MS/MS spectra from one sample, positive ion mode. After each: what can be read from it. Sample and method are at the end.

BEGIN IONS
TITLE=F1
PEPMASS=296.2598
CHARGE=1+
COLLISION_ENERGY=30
71.0858 11 C5H11+
81.0700 33 C6H9+
83.0857 12 C6H11+
93.0703 10 C7H9+
95.0856 32 C7H11+
107.0857 22 C8H11+
109.1017 29 C8H13+
121.1016 26 C9H13+
123.1172 11 C9H15+
127.1124 40 C8H15O+
135.1172 27 C10H15+
141.1281 23 C9H17O+
153.1280 28 C10H17O+
169.1230 9 C10H17O2+
233.2269 21 C17H29+
261.2228 28 C18H29O+
279.2328 100 C18H31O2+
296.2585 54 C18H34NO2+ (precursor)
END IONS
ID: Composition C18H34NO2+; not identified further. Confidence 0.98. Retention 614 s.

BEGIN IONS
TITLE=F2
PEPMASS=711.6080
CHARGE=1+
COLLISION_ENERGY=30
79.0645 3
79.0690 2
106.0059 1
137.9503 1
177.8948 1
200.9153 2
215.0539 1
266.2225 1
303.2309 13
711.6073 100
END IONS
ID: Unassigned. Retention 627 s.

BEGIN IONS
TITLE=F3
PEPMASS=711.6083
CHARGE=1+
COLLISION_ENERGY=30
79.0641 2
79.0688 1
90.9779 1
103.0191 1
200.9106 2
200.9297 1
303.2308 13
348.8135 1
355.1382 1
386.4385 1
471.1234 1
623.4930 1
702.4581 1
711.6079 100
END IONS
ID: No confident match or formula. Retention 633 s.

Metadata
Organism: Homo sapiens
MS platform: Thermo Q Exactive Plus Orbitrap
This injection: time: time point 16; method: CSH, positive mode; material: jejunum lumen supernatant; factor: Time point 16
Data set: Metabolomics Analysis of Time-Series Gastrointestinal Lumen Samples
